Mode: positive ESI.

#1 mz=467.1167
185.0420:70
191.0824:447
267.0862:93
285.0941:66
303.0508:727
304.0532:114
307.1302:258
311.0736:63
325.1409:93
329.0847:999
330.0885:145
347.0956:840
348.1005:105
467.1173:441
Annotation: Likely formula C19H24O12 ([M+Na]+, ion C19H24NaO12+). RT = 3.6 min

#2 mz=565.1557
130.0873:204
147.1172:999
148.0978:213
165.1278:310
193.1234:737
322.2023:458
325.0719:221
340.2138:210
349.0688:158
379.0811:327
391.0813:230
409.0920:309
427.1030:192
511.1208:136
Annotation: Likely formula C26H28O14 ([M+H]+, ion C26H29O14+). Likely class: Flavonoids. RT = 3.6 min.
Candidates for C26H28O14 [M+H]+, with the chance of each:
Schaftoside, O=c1cc(-c2ccc(O)cc2)oc2c(C3OCC(O)C(O)C3O)c(O)c(C3OC(CO)C(O)C(O)C3O)c(O)c12 0.26
Isoschaftoside, O=c1cc(-c2ccc(O)cc2)oc2c(C3OC(CO)C(O)C(O)C3O)c(O)c(C3OCC(O)C(O)C3O)c(O)c12 0.15
O=c1c(C2OCC(O)C(O)C2O)c(-c2ccc(O)cc2)oc2cc(O)c(C3OC(CO)C(O)C(O)C3O)c(O)c12 0.10
O=c1c(C2OCC(O)C(O)C2O)c(-c2ccc(O)cc2)oc2c(C3OC(CO)C(O)C(O)C3O)c(O)cc(O)c12 0.06
Apigenin 6-C-glucoside 8-C-arabinoside, O=c1cc(-c2ccc(O)cc2)oc2c(C3OC(CO)C(O)C3O)c(O)c(C3OC(CO)C(O)C(O)C3O)c(O)c12 0.06
other 0.37

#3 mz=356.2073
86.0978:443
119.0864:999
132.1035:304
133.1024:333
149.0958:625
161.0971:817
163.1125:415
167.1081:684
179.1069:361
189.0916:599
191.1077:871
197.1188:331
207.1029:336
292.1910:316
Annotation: Likely formula C18H29NO6 ([M+H]+, ion C18H30NO6+). RT = 3.7 min

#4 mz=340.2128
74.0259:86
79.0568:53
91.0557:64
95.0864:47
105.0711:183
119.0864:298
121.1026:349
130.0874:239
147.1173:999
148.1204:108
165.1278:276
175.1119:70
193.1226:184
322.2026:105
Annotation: Composition C18H30NO5+; not identified further. RT = 3.7 min

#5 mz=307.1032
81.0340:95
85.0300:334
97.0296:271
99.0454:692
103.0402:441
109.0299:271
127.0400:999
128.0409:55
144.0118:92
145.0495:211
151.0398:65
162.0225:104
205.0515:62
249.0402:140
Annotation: Composition C12H19O9+; not identified further. RT = 3.5 min.
Candidates, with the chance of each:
CC(O)(CC(=O)O)CC(=O)OC(=O)CC(C)(O)CC(=O)O as [M+H]+ 0.17
CC(O)(CC(=O)O)CC(=O)OCC1OC(O)C(O)C(O)C1O as [M+H-H2O]+ 0.11
CC(O)(CC(=O)O)CC(=O)OC(C)(CC(=O)O)CC(=O)O as [M+H]+ 0.04
other 0.68

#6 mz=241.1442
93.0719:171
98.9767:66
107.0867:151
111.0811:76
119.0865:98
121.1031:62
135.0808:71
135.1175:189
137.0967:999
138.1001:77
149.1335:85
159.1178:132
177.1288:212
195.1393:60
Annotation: Likely formula C13H20O4 ([M+H]+, ion C13H21O4+). RT = 3.8 min

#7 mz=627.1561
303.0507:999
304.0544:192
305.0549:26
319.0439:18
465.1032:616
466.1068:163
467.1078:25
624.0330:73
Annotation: Composition C27H31O17+; not identified further. Likely class: Flavonoids. RT = 3.8 min.
Candidates, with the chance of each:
Delphinidin 3,5-diglucoside, OCC1OC(Oc2cc3c(OC4OC(CO)C(O)C(O)C4O)cc(O)cc3[o+]c2-c2cc(O)c(O)c(O)c2)C(O)C(O)C1O as [M]+ 0.17
q-Gal-glu, O=c1c(OC2OC(CO)C(O)C(O)C2O)c(-c2ccc(O)c(O)c2)oc2cc(OC3OC(CO)C(O)C(O)C3O)cc(O)c12 as [M+H]+ 0.08
other 0.75

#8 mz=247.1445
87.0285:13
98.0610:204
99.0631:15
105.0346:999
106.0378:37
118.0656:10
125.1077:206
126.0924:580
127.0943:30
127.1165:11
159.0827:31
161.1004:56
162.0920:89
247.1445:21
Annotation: Composition C14H19N2O2+; not identified further. Likely class: Benzene and substituted derivatives. RT = 3.8 min

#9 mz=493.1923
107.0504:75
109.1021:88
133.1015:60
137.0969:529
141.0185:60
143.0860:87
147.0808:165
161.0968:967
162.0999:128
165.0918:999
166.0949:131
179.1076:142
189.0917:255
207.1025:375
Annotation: Composition C21H33O13+; not identified further. RT = 3.7 min

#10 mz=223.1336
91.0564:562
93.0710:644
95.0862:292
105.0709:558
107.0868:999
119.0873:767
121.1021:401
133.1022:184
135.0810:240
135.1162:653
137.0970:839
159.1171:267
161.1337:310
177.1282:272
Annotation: Likely formula C13H18O3 ([M+H]+, ion C13H19O3+). RT = 3.7 min

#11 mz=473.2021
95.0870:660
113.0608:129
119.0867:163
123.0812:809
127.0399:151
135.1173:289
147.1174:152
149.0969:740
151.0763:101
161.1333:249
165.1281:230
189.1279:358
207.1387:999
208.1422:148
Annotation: Composition C22H33O11+; not identified further. RT = 3.7 min

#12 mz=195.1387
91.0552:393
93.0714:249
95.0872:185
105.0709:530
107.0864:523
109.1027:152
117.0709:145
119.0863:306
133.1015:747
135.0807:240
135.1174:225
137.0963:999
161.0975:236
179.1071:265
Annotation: Likely formula C12H18O2 ([M+H]+, ion C12H19O2+). RT = 3.7 min.
Candidates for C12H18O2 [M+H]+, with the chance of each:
C=C(C)C1CC=C(C)C(OC(C)=O)C1 0.14
Myrtenyl acetate, CC(=O)OCC1=CCC2CC1C2(C)C 0.04
other 0.82

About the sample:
Source given for the study: food metagenome
Acquired on: maXis
This injection: food category: food_source_plant; extract: ethanol-water (19:1); material: Mung_beans_NS_as_to_fat_added_in_cooking; setting: solid material, frozen; method: C18 reverse phase UHPLC, ESI positive, Bruker maXis impact HD
Dataset: GFOP - Food - Beverage - Data set 1
